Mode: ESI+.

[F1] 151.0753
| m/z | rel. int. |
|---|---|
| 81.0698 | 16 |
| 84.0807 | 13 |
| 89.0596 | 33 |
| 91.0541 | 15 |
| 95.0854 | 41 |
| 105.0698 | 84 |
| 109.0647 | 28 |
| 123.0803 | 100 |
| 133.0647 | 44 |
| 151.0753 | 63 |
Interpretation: Level 4: C9H11O2+. Retention 1.5 min.
Peaks: 81.0698 = C6H9+ loss of C3H2O2; 91.0541 = C7H7+ loss of C2H4O2; 95.0854 = C7H11+ loss of C2O2; 105.0698 = C8H9+ loss of CH2O2; 109.0647 = C7H9O+ loss of C2H2O; 123.0803 = C8H11O+ loss of CO; 133.0647 = C9H9O+ loss of H2O; 151.0753 = C9H11O2+ precursor

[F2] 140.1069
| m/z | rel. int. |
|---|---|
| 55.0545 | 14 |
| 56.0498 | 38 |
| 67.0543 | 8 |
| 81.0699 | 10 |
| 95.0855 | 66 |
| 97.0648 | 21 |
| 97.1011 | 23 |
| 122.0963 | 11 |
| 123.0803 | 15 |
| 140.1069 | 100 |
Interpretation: Composition C8H14NO+; not identified further. Estimated probability 0.93. Retention 1.5 min.
Peaks: 55.0545 = C4H7+ loss of C4H7NO; 56.0498 = C3H6N+ loss of C5H8O; 67.0543 = C5H7+ loss of C3H7NO; 81.0699 = C6H9+ loss of C2H5NO; 95.0855 = C7H11+ loss of CH3NO; 97.0648 = C6H9O+ loss of C2H5N; 97.1011 = C7H13+ loss of HNCO; 122.0963 = C8H12N+ loss of H2O; 123.0803 = C8H11O+ loss of NH3; 140.1069 = C8H14NO+ precursor

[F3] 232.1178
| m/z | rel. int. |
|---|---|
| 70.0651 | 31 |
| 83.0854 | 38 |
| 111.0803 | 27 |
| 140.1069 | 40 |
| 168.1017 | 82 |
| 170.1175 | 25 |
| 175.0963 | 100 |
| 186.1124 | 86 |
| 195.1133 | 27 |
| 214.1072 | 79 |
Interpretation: Formula C10H17NO5, ion [M+H]+. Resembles Suberyl glycine (N(CC(=O)O)C(=O)CCCCCCC(=O)O) but not peak for peak; possibly an isomer. Retention 1.6 min.
Peaks: 83.0854 = C6H11+; 111.0803 = C7H11O+; 140.1069 = C8H14NO+ loss of C2H4O4; 168.1017 = C9H14NO2+ loss of CH2O2 + H2O; 175.0963 = C8H15O4+ loss of C2H3NO; 186.1124 = C9H16NO3+ loss of CH2O2; 214.1072 = C10H16NO4+ loss of H2O

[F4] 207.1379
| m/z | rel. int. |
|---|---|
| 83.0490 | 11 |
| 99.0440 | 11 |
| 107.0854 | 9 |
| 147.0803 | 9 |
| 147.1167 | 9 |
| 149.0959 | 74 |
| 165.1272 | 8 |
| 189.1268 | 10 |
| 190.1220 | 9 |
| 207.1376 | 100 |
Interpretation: Composition C13H19O2+; not identified further. Estimated probability 1.00. Retention 1.6 min.
Peaks: 83.0490 = C5H7O+; 99.0440 = C5H7O2+; 107.0854 = C8H11+; 147.0803 = C10H11O+ loss of C3H8O; 147.1167 = C11H15+ loss of C2H4O2; 149.0959 = C10H13O+ loss of C3H6O; 165.1272 = C11H17O+ loss of C2H2O; 189.1268 = C13H17O+ loss of H2O; 207.1376 = C13H19O2+ precursor

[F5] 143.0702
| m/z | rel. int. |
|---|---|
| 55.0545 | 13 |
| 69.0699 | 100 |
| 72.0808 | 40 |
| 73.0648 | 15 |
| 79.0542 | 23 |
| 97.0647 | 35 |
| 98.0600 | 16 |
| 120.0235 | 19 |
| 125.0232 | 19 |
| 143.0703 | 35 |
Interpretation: Composition C7H11O3+; not identified further. Estimated probability 1.00. Retention 1.6 min.
Peaks: 55.0545 = C4H7+ loss of C3H4O3; 69.0699 = C5H9+ loss of C2H2O3; 73.0648 = C4H9O+ loss of C3H2O2; 79.0542 = C6H7+ loss of CH2O2 + H2O; 97.0647 = C6H9O+ loss of CH2O2; 143.0703 = C7H11O3+ precursor

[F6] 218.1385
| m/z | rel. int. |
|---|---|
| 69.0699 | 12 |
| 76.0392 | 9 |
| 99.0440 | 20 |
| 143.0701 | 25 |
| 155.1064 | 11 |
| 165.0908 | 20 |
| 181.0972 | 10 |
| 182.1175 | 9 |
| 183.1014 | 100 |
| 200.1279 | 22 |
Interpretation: Composition C10H20NO4+; not identified further. Estimated probability 1.00. Retention 1.6 min.
Peaks: 69.0699 = C5H9+; 99.0440 = C5H7O2+; 143.0701 = C7H11O3+ loss of C3H9NO; 155.1064 = C9H15O2+ loss of CH5NO2; 165.0908 = C10H13O2+ loss of 2 H2O + NH3; 182.1175 = C10H16NO2+ loss of 2 H2O; 183.1014 = C10H15O3+ loss of H2O + NH3; 200.1279 = C10H18NO3+ loss of H2O

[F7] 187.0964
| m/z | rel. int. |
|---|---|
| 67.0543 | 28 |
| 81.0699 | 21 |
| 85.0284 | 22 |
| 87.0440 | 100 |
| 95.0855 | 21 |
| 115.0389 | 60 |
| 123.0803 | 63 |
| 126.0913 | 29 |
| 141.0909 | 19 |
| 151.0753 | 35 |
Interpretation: Composition C9H15O4+; not identified further. Estimated probability 1.00. Retention 1.6 min.
Peaks: 67.0543 = C5H7+; 81.0699 = C6H9+; 85.0284 = C4H5O2+; 87.0440 = C4H7O2+; 95.0855 = C7H11+ loss of C2H4O4; 115.0389 = C5H7O3+ loss of C4H8O; 123.0803 = C8H11O+ loss of CH2O2 + H2O; 141.0909 = C8H13O2+ loss of CH2O2; 151.0753 = C9H11O2+ loss of 2 H2O

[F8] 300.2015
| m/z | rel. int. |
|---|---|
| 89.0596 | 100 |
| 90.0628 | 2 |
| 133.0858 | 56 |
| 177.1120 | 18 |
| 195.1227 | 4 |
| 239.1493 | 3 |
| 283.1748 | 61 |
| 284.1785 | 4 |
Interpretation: Hexaethylene glycol, OCCOCCOCCOCCOCCOCCO; C12H26O7, [M+NH4]+. No standard was run. Likely class: Organooxygen compounds. Estimated probability 0.95. Retention 1.6 min.
Peaks: 89.0596 = C4H9O2+ (*CCOCCO); 133.0858 = C6H13O3+ (*CCOCCOCCO); 283.1748 = C12H27O7+ loss of NH3
Chance of each structure for C12H26O7 [M+NH4]+: Hexaethylene glycol, OCCOCCOCCOCCOCCOCCO 0.95; not listed 0.05

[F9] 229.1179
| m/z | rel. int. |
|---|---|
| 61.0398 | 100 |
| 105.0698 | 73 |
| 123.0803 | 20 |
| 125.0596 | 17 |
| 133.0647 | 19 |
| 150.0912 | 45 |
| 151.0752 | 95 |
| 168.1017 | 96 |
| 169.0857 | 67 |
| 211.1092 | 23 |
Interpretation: C10H17N2O4+; most likely C10H16N2O4 as [M+H]+. No structure assigned. Estimated probability 0.86. Retention 1.6 min.
Peaks: 105.0698 = C8H9+; 123.0803 = C8H11O+; 125.0596 = C7H9O2+; 133.0647 = C9H9O+ loss of CH8N2O3; 150.0912 = C9H12NO+ loss of CH5NO3; 151.0752 = C9H11O2+ loss of CH6N2O2; 168.1017 = C9H14NO2+ loss of CH3NO2; 169.0857 = C9H13O3+ loss of CH4N2O

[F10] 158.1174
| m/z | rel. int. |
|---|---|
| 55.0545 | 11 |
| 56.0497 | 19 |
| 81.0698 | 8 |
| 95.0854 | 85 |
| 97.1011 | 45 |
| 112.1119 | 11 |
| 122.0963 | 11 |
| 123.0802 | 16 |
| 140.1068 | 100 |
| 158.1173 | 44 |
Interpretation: Composition C8H16NO2+; not identified further. Estimated probability 1.00. Retention 1.7 min.
Peaks: 55.0545 = C4H7+; 56.0497 = C3H6N+; 81.0698 = C6H9+ loss of C2H7NO2; 95.0854 = C7H11+ loss of CH5NO2; 97.1011 = C7H13+ loss of CH3NO2; 112.1119 = C7H14N+ loss of CH2O2; 122.0963 = C8H12N+ loss of 2 H2O; 123.0802 = C8H11O+ loss of H2O + NH3; 140.1068 = C8H14NO+ loss of H2O; 158.1173 = C8H16NO2+ precursor

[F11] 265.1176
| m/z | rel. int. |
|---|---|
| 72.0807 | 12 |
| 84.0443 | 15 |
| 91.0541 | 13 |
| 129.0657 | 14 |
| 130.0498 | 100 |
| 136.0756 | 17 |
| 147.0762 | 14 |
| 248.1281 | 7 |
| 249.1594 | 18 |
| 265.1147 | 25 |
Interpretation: C13H16N2O4, [M+H]+: Phenylacetylglutamine or an isomer (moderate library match). NC(=O)CCC(NC(=O)Cc1ccccc1)C(=O)O. Retention 1.7 min.
Peaks: 84.0443 = C4H6NO+; 91.0541 = C7H7+; 129.0657 = C5H9N2O2+; 130.0498 = C5H8NO3+; 136.0756 = C8H10NO+; 147.0762 = C5H11N2O3+

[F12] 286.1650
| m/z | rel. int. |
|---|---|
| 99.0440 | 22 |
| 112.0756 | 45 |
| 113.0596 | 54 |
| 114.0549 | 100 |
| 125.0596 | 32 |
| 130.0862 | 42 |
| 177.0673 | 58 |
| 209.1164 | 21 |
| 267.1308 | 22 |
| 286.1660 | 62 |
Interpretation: Composition C14H24NO5+; not identified further. Estimated probability 1.00. Retention 1.7 min.
Peaks: 99.0440 = C5H7O2+; 113.0596 = C6H9O2+; 125.0596 = C7H9O2+; 209.1164 = C12H17O3+ loss of C2H7NO2; 286.1660 = C14H24NO5+ precursor

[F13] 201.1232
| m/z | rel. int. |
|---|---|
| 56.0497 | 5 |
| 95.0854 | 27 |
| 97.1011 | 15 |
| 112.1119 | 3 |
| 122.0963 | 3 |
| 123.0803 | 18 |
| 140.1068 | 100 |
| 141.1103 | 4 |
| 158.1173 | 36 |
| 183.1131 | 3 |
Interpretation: Composition C9H17N2O3+; not identified further. Estimated probability 1.00. Retention 1.8 min.
Peaks: 56.0497 = C3H6N+; 95.0854 = C7H11+; 97.1011 = C7H13+; 123.0803 = C8H11O+ loss of CH6N2O2; 140.1068 = C8H14NO+ loss of CH3NO2; 158.1173 = C8H16NO2+ loss of HNCO

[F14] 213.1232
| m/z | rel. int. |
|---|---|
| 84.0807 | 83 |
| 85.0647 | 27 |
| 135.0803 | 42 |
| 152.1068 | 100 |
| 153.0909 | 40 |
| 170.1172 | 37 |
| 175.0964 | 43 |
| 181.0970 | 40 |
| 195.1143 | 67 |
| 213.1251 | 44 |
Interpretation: Composition C10H17N2O3+; not identified further. Estimated probability 1.00. Retention 1.8 min.
Peaks: 84.0807 = C5H10N+; 85.0647 = C5H9O+; 135.0803 = C9H11O+ loss of CH6N2O2; 152.1068 = C9H14NO+ loss of CH3NO2; 153.0909 = C9H13O2+ loss of CH4N2O; 170.1172 = C9H16NO2+ loss of HNCO; 181.0970 = C9H13N2O2+ loss of CH4O; 213.1251 = C10H17N2O3+ precursor

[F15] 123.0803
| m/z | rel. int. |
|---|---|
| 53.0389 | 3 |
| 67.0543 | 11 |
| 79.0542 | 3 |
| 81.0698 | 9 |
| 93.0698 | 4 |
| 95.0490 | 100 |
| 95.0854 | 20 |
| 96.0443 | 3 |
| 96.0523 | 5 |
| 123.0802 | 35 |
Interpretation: Composition C8H11O+; not identified further. Estimated probability 1.00. Retention 1.8 min.
Peaks: 67.0543 = C5H7+ loss of C3H4O; 81.0698 = C6H9+ loss of C2H2O; 95.0490 = C6H7O+ loss of C2H4; 95.0854 = C7H11+ loss of CO; 123.0802 = C8H11O+ precursor

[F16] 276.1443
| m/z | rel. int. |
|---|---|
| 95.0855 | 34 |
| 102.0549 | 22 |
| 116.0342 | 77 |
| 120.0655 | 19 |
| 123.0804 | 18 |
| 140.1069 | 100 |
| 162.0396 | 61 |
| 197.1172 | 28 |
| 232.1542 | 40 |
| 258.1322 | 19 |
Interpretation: C12H22NO6+; most likely C12H21NO6 as [M+H]+. No structure assigned. Estimated probability 0.97. Retention 1.8 min.
Peaks: 95.0855 = C7H11+; 102.0549 = C4H8NO2+; 116.0342 = C4H6NO3+; 120.0655 = C4H10NO3+; 123.0804 = C8H11O+; 140.1069 = C8H14NO+; 162.0396 = C5H8NO5+; 197.1172 = C11H17O3+ loss of CH5NO3; 232.1542 = C11H22NO4+ loss of CO2

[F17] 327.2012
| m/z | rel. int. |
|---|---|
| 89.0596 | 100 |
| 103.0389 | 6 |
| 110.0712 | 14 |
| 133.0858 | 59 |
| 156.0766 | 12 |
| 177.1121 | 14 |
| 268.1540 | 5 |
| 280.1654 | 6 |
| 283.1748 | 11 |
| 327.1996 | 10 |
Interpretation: heptaethylene glycol, OCCOCCOCCOCCOCCOCCOCCO; C14H30O8, [M+H]+. No standard was run. Estimated probability 0.94. Retention 1.9 min.
Peaks: 89.0596 = C4H9O2+ (*CCOCCO); 103.0389 = C4H7O3+; 133.0858 = C6H13O3+ (*CCOCCOCCO); 177.1121 = C8H17O4+ (*CCOCCOCCOCCO); 283.1748 = C12H27O7+ loss of C2H4O; 327.1996 = C14H31O8+ precursor
Chance of each structure for C14H30O8 [M+H]+: heptaethylene glycol, OCCOCCOCCOCCOCCOCCOCCO 0.94; not listed 0.06

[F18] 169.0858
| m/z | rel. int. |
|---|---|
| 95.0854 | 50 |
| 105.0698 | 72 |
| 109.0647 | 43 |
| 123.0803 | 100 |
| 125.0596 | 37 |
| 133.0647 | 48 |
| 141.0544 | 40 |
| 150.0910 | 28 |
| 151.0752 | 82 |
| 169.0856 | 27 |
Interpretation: Composition C9H13O3+; not identified further. Estimated probability 1.00. Retention 1.9 min.
Peaks: 95.0854 = C7H11+ loss of C2H2O3; 105.0698 = C8H9+ loss of CH2O2 + H2O; 109.0647 = C7H9O+ loss of C2H4O2; 123.0803 = C8H11O+ loss of CH2O2; 125.0596 = C7H9O2+ loss of C2H4O; 133.0647 = C9H9O+ loss of 2 H2O; 141.0544 = C7H9O3+ loss of C2H4; 151.0752 = C9H11O2+ loss of H2O; 169.0856 = C9H13O3+ precursor

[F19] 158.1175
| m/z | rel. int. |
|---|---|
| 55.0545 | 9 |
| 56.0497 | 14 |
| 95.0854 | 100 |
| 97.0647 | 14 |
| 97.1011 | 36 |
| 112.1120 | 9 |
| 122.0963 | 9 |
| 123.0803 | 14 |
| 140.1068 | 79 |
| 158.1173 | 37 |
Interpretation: Composition C8H16NO2+; not identified further. Estimated probability 1.00. Retention 1.9 min.
Peaks: 55.0545 = C4H7+; 56.0497 = C3H6N+; 95.0854 = C7H11+ loss of CH5NO2; 97.0647 = C6H9O+ loss of C2H7NO; 97.1011 = C7H13+ loss of CH3NO2; 112.1120 = C7H14N+ loss of CH2O2; 122.0963 = C8H12N+ loss of 2 H2O; 123.0803 = C8H11O+ loss of H2O + NH3; 140.1068 = C8H14NO+ loss of H2O; 158.1173 = C8H16NO2+ precursor

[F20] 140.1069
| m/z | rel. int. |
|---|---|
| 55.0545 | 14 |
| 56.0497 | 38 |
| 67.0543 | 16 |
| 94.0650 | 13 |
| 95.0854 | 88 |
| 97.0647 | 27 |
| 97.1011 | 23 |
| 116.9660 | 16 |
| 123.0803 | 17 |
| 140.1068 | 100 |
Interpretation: Composition C8H14NO+; not identified further. Estimated probability 1.00. Retention 1.9 min.
Peaks: 55.0545 = C4H7+ loss of C4H7NO; 56.0497 = C3H6N+ loss of C5H8O; 67.0543 = C5H7+ loss of C3H7NO; 94.0650 = C6H8N+ loss of C2H6O; 95.0854 = C7H11+ loss of CH3NO; 97.0647 = C6H9O+ loss of C2H5N; 97.1011 = C7H13+ loss of HNCO; 123.0803 = C8H11O+ loss of NH3; 140.1068 = C8H14NO+ precursor

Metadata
Source given for the study: built environment
Mass spectrometer: Q Exactive
Setting: research building
Material: metal surface swab
Extract: 50% ethanol
Method: C18 positive ESI Q Exactive Plus
Surface location: door_handle_lab
Project: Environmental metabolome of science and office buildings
